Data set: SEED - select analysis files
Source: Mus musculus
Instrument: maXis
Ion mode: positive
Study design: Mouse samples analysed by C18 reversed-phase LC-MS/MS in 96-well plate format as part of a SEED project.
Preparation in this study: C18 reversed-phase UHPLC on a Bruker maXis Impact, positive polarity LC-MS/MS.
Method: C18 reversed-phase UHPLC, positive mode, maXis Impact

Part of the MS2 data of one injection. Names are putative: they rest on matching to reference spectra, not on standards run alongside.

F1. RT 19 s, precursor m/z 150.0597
(84.0450;999)[C4H6NO+ (loss of CH6OS)] (61.0118;298)[C2H5S+ (loss of C3H7NO2)] (135.0300;177) (102.0562;138)[C4H8NO2+ (loss of CH4S)] (85.0480;134) (104.0521;122)[C4H10NS+ (loss of CH2O2)] (87.0273;97)[C4H7S+ (loss of CH5NO2)] (110.0347;92) (133.0327;90)[C5H9O2S+ (loss of NH3)] (85.0840;64) (148.1345;49) (84.0805;48)[C5H10N+ (loss of H2O2S)] (74.0233;45)[C2H4NO2+ (loss of C3H8S)] (58.0676;43) (85.0333;33) (133.0529;32) (108.0433;32) (109.0526;30) (114.1286;30) (85.0105;30) (128.1448;29) (105.0019;27) (105.0392;27).
Result: The ion is C5H12NO2S+. Class: Carboxylic acids and derivatives.

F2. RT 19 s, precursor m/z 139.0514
(93.0453;999)[C5H5N2+ (loss of CH2O2)] (121.0401;495)[C6H5N2O+ (loss of H2O)] (95.0609;211)[C5H7N2+ (loss of CO2)] (139.0514;183) (137.0467;155) (110.0350;109) (119.0366;96) (94.0637;89) (81.0452;83) (94.0473;81) (96.0452;64) (92.0493;64) (122.0430;49) (66.0346;45)[C4H4N+ (loss of C2H3NO2)] (97.0407;35)[C4H5N2O+ (loss of C2H2O)] (110.0610;30) (137.0723;27) (78.0341;26) (92.0242;24) (120.0383;17) (96.0639;17) (111.0327;16) (82.0403;15) (68.0522;15) (80.0513;14) (69.0475;13) (123.0565;12).
Result: Tentative: Urocanic acid (C6H6N2O2, [M+H]+), O=C(O)C=Cc1c[nH]cn1, or a close isomer. (Organoheterocyclic compounds > Azoles)

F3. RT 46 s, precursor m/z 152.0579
(135.0313;999)[C5H3N4O+ (loss of NH3)] (110.0351;389)[C4H4N3O+ (loss of CH2N2)] (152.0572;358)[C5H6N5O+ (precursor)] (107.0350;109)[C4H3N4+ (loss of CH3NO)] (128.0463;74) (136.0158;56) (150.0927;47).
Result: The ion is C5H6N5O+. Class: Imidazopyrimidines.

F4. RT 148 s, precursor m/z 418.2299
(187.1452;999)[C9H19N2O2+] (86.0968;240)[C5H12N+] (215.1360;183) (187.0724;178)[C7H11N2O4+] (189.0876;175)[C7H13N2O4+] (145.0624;160)[C5H9N2O3+] (204.1008;159) (124.0405;132)[C6H6NO2+] (170.0453;118)[C7H8NO4+] (102.0535;105) (169.0634;87)[C7H9N2O3+] (101.0724;84)[C4H9N2O+] (188.1479;79) (84.0808;77)[C5H10N+] (244.1679;74)[C11H22N3O3+] (203.1038;72)[C8H15N2O4+] (187.1190;67)[C7H15N4O2+] (84.0451;65)[C4H6NO+] (201.1239;60)[C9H17N2O3+] (142.1239;59)[C8H16NO+] (217.0872;59)[C13H13O3+] (186.0880;56)[C7H12N3O3+] (365.8699;51) (143.1227;51) (213.0902;51) (110.0712;49)[C5H8N3+] (212.1030;48)[C9H14N3O3+] (159.0771;48)[C6H11N2O3+] (330.1683;48)[C14H24N3O6+ (loss of C3H8N2O)] (144.0668;46)[C6H10NO3+] (185.1669;45)[C10H21N2O+] (154.0497;44) (129.0993;44) (98.0529;43) (147.1164;43)[C11H15+].
Result: C17H32N5O7+; most likely C17H31N5O7 as [M+H]+. No structure assigned. Class: Polypeptides.
Candidates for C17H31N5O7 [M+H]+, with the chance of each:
  CCC(C)C(NC(=O)C(N)C(C)O)C(=O)NC(CC(N)=O)C(=O)NC(C)C(=O)O (in silico), p=4%
  CC(C)CC(NC(=O)C(N)C(C)O)C(=O)NC(CC(N)=O)C(=O)NC(C)C(=O)O (in silico), p=4%
  CC(C)CC(N)C(=O)NC(C(=O)NC(CC(N)=O)C(=O)NC(C)C(=O)O)C(C)O (in silico), p=3%
  something else, p=89%

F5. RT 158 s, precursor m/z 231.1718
(116.0712;999)[C5H10NO2+] (72.0813;884)[C4H10N+] (86.0966;752)[C5H12N+] (70.0654;419)[C4H8N+] (110.0724;126) (156.0778;104) (84.0808;89)[C5H10N+] (132.1015;62)[C6H14NO2+ (loss of C5H9NO)] (117.0730;60) (73.0859;48) (130.0879;42)[C6H12NO2+] (132.0828;33) (147.1133;32) (186.9367;32) (120.0789;31).
Result: C11H23N2O3+; most likely C11H22N2O3 as [M+H]+. No structure assigned. Class: Carboxylic acids and derivatives.

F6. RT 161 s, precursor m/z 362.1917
(203.1034;999)[C8H15N2O4+] (140.0729;764)[C7H10NO2+] (86.0964;579)[C5H12N+] (110.0715;575)[C5H8N3+] (136.0783;523) (243.1357;363)[C11H19N2O4+] (130.0882;324)[C6H12NO2+] (197.1299;316)[C10H17N2O2+] (158.0817;298)[C7H12NO3+] (102.0547;266)[C4H8NO2+] (168.0679;242)[C8H10NO3+] (150.0610;236) (84.0454;233)[C4H6NO+] (84.0809;233)[C5H10N+] (159.0801;226) (132.1026;221)[C6H14NO2+] (120.0827;213)[C8H10N+] (72.0812;210)[C4H10N+] (129.1022;206)[C6H13N2O+] (74.0619;196)[C3H8NO+] (231.1017;181) (246.1227;161) (112.0765;150) (185.0941;144)[C8H13N2O3+] (104.0522;131) (141.0711;120)[C11H9+] (204.1353;120)[C8H18N3O3+] (167.0846;119) (137.0831;117) (101.0710;106)[C4H9N2O+] (171.0777;104)[C7H11N2O3+] (156.0767;101)[C6H10N3O2+] (265.0882;101) (100.0762;99)[C5H10NO+] (147.1127;93)[C6H15N2O2+] (319.1665;93).
Result: C15H28N3O7+; most likely C15H27N3O7 as [M+H]+. No structure assigned.

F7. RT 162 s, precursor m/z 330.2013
(217.1195;999)[C9H17N2O4+] (86.0972;443)[C5H12N+] (110.0713;330)[C5H8N3+] (70.0656;315)[C4H8N+] (147.1143;250)[C6H15N2O2+] (130.0866;216)[C6H12NO2+] (84.0812;188)[C5H10N+] (129.1024;178)[C6H13N2O+] (136.0766;144)[C8H10NO+] (156.0791;118) (84.0451;117)[C4H6NO+] (159.0785;113)[C6H11N2O3+] (141.0675;111)[C6H9N2O2+] (72.0819;107)[C4H10N+] (187.0742;107)[C7H11N2O4+] (173.0944;105)[C7H13N2O3+] (132.0822;99)[C9H10N+] (170.0599;95)[C11H8NO+] (152.0719;79)[C8H10NO2+] (218.1204;79) (198.0780;78)[C9H12NO4+] (102.0537;74) (183.1523;72) (113.0708;67)[C5H9N2O+] (107.0502;64)[C7H7O+] (169.0981;64)[C8H13N2O2+] (201.1272;64) (127.0906;62) (239.1105;62) (175.1221;60) (74.0609;59)[C3H8NO+] (267.1021;58) (244.1629;57) (249.0982;57) (199.1089;55)[C9H15N2O3+] (176.0822;50)[C9H10N3O+].
Result: C15H28N3O5+; most likely C15H27N3O5 as [M+H]+. No structure assigned.

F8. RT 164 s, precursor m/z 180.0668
(105.0353;999)[C7H5O+ (loss of C2H5NO2)] (95.0498;222)[C6H7O+ (loss of C3H3NO2)] (77.0396;171)[C6H5+] (120.0815;96) (106.0399;60) (103.0558;40)[C8H7+ (loss of CH3NO3)] (174.9856;30) (156.9759;18) (176.9814;17) (91.0528;16) (138.9628;16) (113.9647;15) (78.0416;13) (158.9724;12) (120.9575;10).
Result: The ion is C9H10NO3+. Class: Benzene and substituted derivatives. Possibly formed in the source.

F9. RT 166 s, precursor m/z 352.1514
(120.0818;999)[C8H10N+] (166.0870;675)[C9H12NO2+] (141.0667;569)[C6H9N2O2+] (110.0719;448)[C5H8N3+] (159.0791;383) (143.1185;330)[C7H15N2O+] (102.0554;310)[C4H8NO2+] (136.0770;253)[C8H10NO+] (165.0565;229)[C9H9O3+] (130.0869;215)[C6H12NO2+] (72.0808;165)[C4H10N+] (86.0957;156)[C5H12N+] (129.1031;147)[C6H13N2O+] (84.0813;141)[C5H10N+] (147.1144;136)[C6H15N2O2+] (156.0790;129) (175.0872;125)[C10H11N2O+] (182.0820;118)[C9H12NO3+] (235.1069;113) (223.1572;109) (150.0601;108) (200.0698;103) (281.1143;100)[C13H17N2O5+ (loss of C3H5NO)] (84.0449;100)[C4H6NO+] (70.0666;98)[C4H8N+] (175.1200;86) (217.0829;76)[C8H13N2O5+] (116.0719;74)[C5H10NO2+] (244.1663;71) (142.0525;67) (173.1287;66)[C8H17N2O2+] (187.0716;66)[C7H11N2O4+] (251.1491;65) (124.0408;64)[C6H6NO2+] (91.0558;63)[C7H7+] (121.0834;63).
Result: C16H22N3O6+; most likely C16H21N3O6 as [M+H]+. No structure assigned.
Candidates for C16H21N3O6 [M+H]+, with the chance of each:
  Gly-Glu-Phe, NCC(=O)NC(CCC(=O)O)C(=O)NC(Cc1ccccc1)C(=O)O, p=30%
  Glu-Gly-Phe, NC(CCC(=O)O)C(=O)NCC(=O)NC(Cc1ccccc1)C(=O)O, p=5%
  something else, p=65%

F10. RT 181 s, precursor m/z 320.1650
(159.1139;999)[C7H15N2O2+] (143.1193;560)[C7H15N2O+] (86.0972;501)[C5H12N+] (120.0813;168)[C8H10N+] (72.0813;157)[C4H10N+] (110.0723;152)[C5H8N3+] (114.0923;148)[C6H12NO+] (173.1300;139)[C8H17N2O2+] (136.0778;121)[C8H10NO+] (150.0595;108)[C5H12NO2S+] (104.0536;91)[C4H10NS+] (70.0656;85)[C4H8N+] (84.0828;82)[C5H10N+] (156.0790;82) (160.1168;73) (147.1135;69)[C6H15N2O2+] (187.1080;68)[C8H15N2O3+] (129.1033;66)[C6H13N2O+] (130.0876;64)[C6H12NO2+] (320.1620;54) (175.1219;45) (201.1248;45)[C9H17N2O3+] (173.0950;42) (127.0908;41) (98.0962;41)[C6H12N+] (185.0722;41) (124.0780;40) (273.1204;40) (141.1039;39) (144.0816;39) (219.1104;39) (124.0405;38) (159.0833;38) (231.1821;38) (188.0725;37) (190.0939;36).
Result: C13H26N3O4S+; most likely C13H25N3O4S as [M+H]+. No structure assigned.

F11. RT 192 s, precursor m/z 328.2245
(169.1353;999)[C9H17N2O+] (70.0658;493)[C4H8N+] (86.0966;363)[C5H12N+] (110.0724;203)[C5H8N3+] (215.1405;173)[C10H19N2O3+] (136.0764;172)[C8H10NO+] (120.0809;136)[C8H10N+] (197.1298;128)[C10H17N2O2+] (185.1666;121)[C10H21N2O+] (72.0809;116)[C4H10N+] (170.1371;98) (231.1704;97)[C11H23N2O3+ (loss of C5H7NO)] (229.1580;63) (147.1140;54)[C6H15N2O2+] (129.1038;53)[C6H13N2O+] (130.0869;50)[C6H12NO2+] (166.0588;50) (146.0599;47)[C9H8NO+] (132.1042;47)[C6H14NO2+] (100.0767;46)[C5H10NO+] (208.0313;45) (84.0447;43)[C4H6NO+] (312.0094;41) (204.1354;40)[C8H18N3O3+] (173.1292;38) (194.0902;37) (148.1127;36) (182.0521;35) (107.0507;33) (71.0699;33) (170.0638;31) (119.0497;30) (130.0651;29) (328.2197;29) (239.1131;28) (319.1391;28).
Result: C16H30N3O4+; most likely C16H29N3O4 as [M+H]+. No structure assigned.
Candidates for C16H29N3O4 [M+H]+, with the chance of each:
  Pro-Val-Ile, CCC(C)C(NC(=O)C(NC(=O)C1CCCN1)C(C)C)C(=O)O, p=20%
  something else, p=80%

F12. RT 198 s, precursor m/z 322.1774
(120.0818;999)[C8H10N+] (129.1030;653)[C6H13N2O+] (72.0821;200)[C4H10N+] (110.0716;155)[C5H8N3+] (103.0546;125)[C8H7+] (86.0969;118)[C5H12N+] (166.0888;97)[C9H12NO2+] (121.0836;87) (136.0777;84)[C8H10NO+] (156.0764;82)[C6H10N3O2+] (70.0656;68)[C4H8N+] (116.0724;67)[C5H10NO2+] (167.0912;67) (170.0658;67) (149.0611;65)[C9H9O2+] (91.0553;61)[C7H7+] (243.0493;60) (130.1057;59) (186.0878;59)[C7H12N3O3+] (159.0852;56) (157.0984;55)[C7H13N2O2+] (130.0663;54)[C9H8N+] (292.1336;52)[C14H18N3O4+ (loss of C2H6)] (84.0419;51) (132.0770;51)[C4H10N3O2+] (122.0611;47)[C7H8NO+] (129.0676;47)[C5H9N2O2+] (205.0961;47) (84.0858;46) (131.0816;44)[C5H11N2O2+] (175.1237;44)[C11H15N2+] (207.0624;43).
Result: C16H24N3O4+; most likely C16H23N3O4 as [M+H]+. No structure assigned.

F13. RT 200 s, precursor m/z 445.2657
(86.0971;999)[C5H12N+] (187.1455;803)[C9H19N2O2+] (215.1398;679)[C10H19N2O3+] (120.0815;364)[C8H10N+] (243.1347;359)[C11H19N2O4+] (169.1354;290)[C9H17N2O+] (136.0762;286)[C8H10NO+] (200.1415;259)[C9H18N3O2+] (197.1307;252)[C10H17N2O2+] (343.2350;248)[C16H31N4O4+] (129.1024;240)[C6H13N2O+] (157.1346;196)[C8H17N2O+] (141.1032;190)[C7H13N2O+] (147.1140;187)[C6H15N2O2+] (70.0656;182)[C4H8N+] (187.1098;182)[C8H15N2O3+] (102.0552;180)[C4H8NO2+] (110.0708;160)[C5H8N3+] (143.1189;160)[C7H15N2O+] (159.0922;155)[C10H11N2+] (229.1559;155)[C11H21N2O3+] (186.1241;153)[C8H16N3O2+] (228.1352;150)[C10H18N3O3+] (203.1371;147) (201.1256;142)[C9H17N2O3+] (132.1031;140)[C6H14NO2+] (155.0843;140) (183.1156;133)[C9H15N2O2+] (142.1234;129)[C8H16NO+] (229.1200;123)[C10H17N2O4+] (246.1818;112)[C11H24N3O3+] (130.0867;110)[C6H12NO2+] (244.1323;110) (116.0710;101)[C5H10NO2+] (199.1114;91) (173.1290;88)[C8H17N2O2+].
Result: C20H37N4O7+; most likely C20H36N4O7 as [M+H]+. No structure assigned.

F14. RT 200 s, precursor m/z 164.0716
(164.0717;999)[C9H10NO2+ (precursor)] (122.0608;961)[C7H8NO+ (loss of C2H2O)] (118.0657;433)[C8H8N+ (loss of CH2O2)] (91.0550;349)[C7H7+ (loss of C2H3NO2)] (104.0500;347)[C7H6N+ (loss of C2H4O2)] (146.0613;320)[C9H8NO+ (loss of H2O)] (94.0655;257)[C6H8N+ (loss of C3H2O2)] (105.0458;152) (119.0498;149)[C8H7O+ (loss of CH3NO)] (136.0760;123)[C8H10NO+ (loss of CO)] (117.0573;104) (84.9602;85) (123.0636;78) (134.0612;70)[C8H8NO+ (loss of CH2O)] (121.0542;68) (119.0684;62) (93.0338;61)[C6H5O+ (loss of C3H5NO)] (95.0505;61)[C6H7O+ (loss of C3H3NO)] (112.0291;61) (116.0485;56) (108.0262;51) (147.0627;49) (130.0458;49) (147.0440;48)[C9H7O2+ (loss of NH3)] (129.0481;47) (77.0400;42)[C6H5+ (loss of C3H5NO2)] (110.0593;42)[C6H8NO+ (loss of C3H2O)] (120.0551;41) (103.0515;41) (93.0569;40) (96.0462;37) (162.0571;36).
Result: C9H10NO2+; most likely C9H9NO2 as [M+H]+. No structure assigned.
Candidates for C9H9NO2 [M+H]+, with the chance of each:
  O=C1CCc2cccc(O)c2N1, p=25%
  5-hydroxy-3,4-dihydro-2(1h)-quinolinone, O=C1CCc2c(O)cccc2N1, p=11%
  O=C1CCc2cc(O)ccc2N1, p=6%
  something else, p=58%

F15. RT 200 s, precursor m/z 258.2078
(240.1974;999)[C14H26NO2+ (loss of H2O)] (258.2075;393)[C14H28NO3+ (precursor)] (222.1865;345)[C14H24NO+ (loss of 2 H2O)] (241.2006;89) (223.1883;43) (95.0865;38) (234.9537;31) (81.0712;30)[C6H9+] (109.1030;29) (120.0816;24)[C8H10N+] (110.0724;22) (194.1904;19)[C13H24N+ (loss of CH2O2 + H2O)] (96.0818;18)[C6H10N+] (123.1169;17) (91.0534;17) (121.1012;17) (84.0811;17)[C5H10N+] (86.0956;16) (105.0677;14) (123.0825;14) (252.9663;14) (196.0772;13) (93.0681;13) (147.1150;13) (145.1042;12) (158.1178;11) (212.1690;11) (67.0568;10) (70.0661;10)[C4H8N+].
Result: Level 3: related to the [M+H]+ ion of swainsonine, OC1CN2CCCC(O)C2C1O, with +C6H12 (+84.0939 Da). Ion C14H28NO3+, neutral C14H27NO3. The scaffold is a hypothesis.

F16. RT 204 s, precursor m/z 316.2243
(86.0971;999)[C5H12N+] (188.0724;726) (157.1359;642)[C8H17N2O+] (146.0616;273)[C9H8NO+] (205.0974;104) (120.0821;100)[C8H10N+] (132.1035;92)[C6H14NO2+] (189.0759;75) (170.0617;75)[C11H8NO+] (159.0941;72)[C10H11N2+] (158.1395;70) (147.0658;53) (185.1275;49) (136.0762;48)[C8H10NO+] (287.1176;48) (87.1006;44) (144.0836;42) (110.0716;42)[C5H8N3+] (269.1060;40) (69.0703;39) (84.0820;39) (167.0939;38) (132.0821;37) (107.0501;36) (130.0655;35) (205.0508;35) (109.0950;32) (270.1148;30) (237.0792;28) (118.0669;27) (187.0824;26) (103.0563;26) (111.0447;23) (91.0543;23).
Result: C15H30N3O4+; most likely C15H29N3O4 as [M+H]+. No structure assigned.
Candidates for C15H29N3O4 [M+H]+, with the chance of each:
  Leu-Ala-Leu, CC(C)CC(N)C(=O)NC(C)C(=O)NC(CC(C)C)C(=O)O, p=13%
  Leu-Ala-Ile, CCC(C)C(NC(=O)C(C)NC(=O)C(N)CC(C)C)C(=O)O, p=4%
  Ile-Ala-Leu, CCC(C)C(N)C(=O)NC(C)C(=O)NC(CC(C)C)C(=O)O, p=4%
  Ile-Ala-Ile, CCC(C)C(N)C(=O)NC(C)C(=O)NC(C(=O)O)C(C)CC, p=3%
  something else, p=76%

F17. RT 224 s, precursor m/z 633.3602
(197.1300;999)[C10H17N2O2+] (169.1351;833)[C9H17N2O+] (413.2770;593) (318.1447;462) (296.2001;375)[C15H26N3O3+] (217.1559;245)[C10H21N2O3+] (417.2134;237) (193.0984;210)[C10H13N2O2+] (136.0765;203)[C8H10NO+] (86.0970;187)[C5H12N+] (516.2839;182)[C26H38N5O6+] (120.0817;155)[C8H10N+] (221.0926;152)[C11H13N2O3+] (414.2809;145) (70.0653;143)[C4H8N+] (198.1348;131) (215.1394;110)[C10H19N2O3+] (319.1475;104) (452.2191;104)[C20H30N5O7+] (488.2853;103) (353.2193;90) (297.2000;88)[C19H25N2O+] (243.1359;80) (517.2848;80) (389.2221;79) (214.1568;78)[C10H20N3O2+] (201.1254;76)[C9H17N2O3+] (110.0720;73)[C5H8N3+] (187.1093;71)[C8H15N2O3+] (229.1548;64) (171.1492;62) (129.1032;61)[C6H13N2O+] (311.1396;58) (170.1401;57) (314.1711;56) (227.1761;54)[C12H23N2O2+].
Result: C31H49N6O8+; most likely C31H48N6O8 as [M+H]+. No structure assigned. Class: Polypeptides.
Candidates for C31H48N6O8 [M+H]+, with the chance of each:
  CC(C)C(NC(=O)C(NC(=O)C(NC(=O)C1CCCN1C(=O)C(Cc1ccc(O)cc1)NC(=O)CN)C(C)C)C(C)C)C(=O)O (in silico), p=22%
  something else, p=78%

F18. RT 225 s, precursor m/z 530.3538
(187.1449;999)[C9H19N2O2+] (215.1401;883)[C10H19N2O3+] (86.0972;674)[C5H12N+] (120.0823;385)[C8H10N+] (199.1820;266)[C11H23N2O+] (186.1248;260)[C8H16N3O2+] (201.1240;251)[C9H17N2O3+] (143.1196;248)[C7H15N2O+] (136.0761;239)[C8H10NO+] (328.2226;202) (185.0928;200)[C8H13N2O3+] (227.1764;192)[C12H23N2O2+] (188.1469;191) (110.0723;185)[C5H8N3+] (147.1146;164)[C6H15N2O2+] (169.0979;162)[C8H13N2O2+] (171.1149;151)[C8H15N2O2+] (173.1296;149)[C8H17N2O2+] (284.1607;145) (70.0658;144)[C4H8N+] (229.1180;141) (228.1361;138)[C10H18N3O3+] (159.0947;134) (300.1590;113)[C13H22N3O5+] (263.1400;111)[C14H19N2O3+] (157.1006;107) (129.1029;105)[C6H13N2O+] (130.0856;105) (216.1448;103) (203.1411;101)[C9H19N2O3+] (286.1453;99)[C17H20NO3+] (72.0825;98)[C4H10N+] (185.1659;98)[C10H21N2O+] (223.1064;91) (141.1043;87)[C7H13N2O+] (157.1350;85)[C8H17N2O+].
Result: C25H48N5O7+; most likely C25H47N5O7 as [M+H]+. No structure assigned. Class: Carboxylic acids and derivatives.
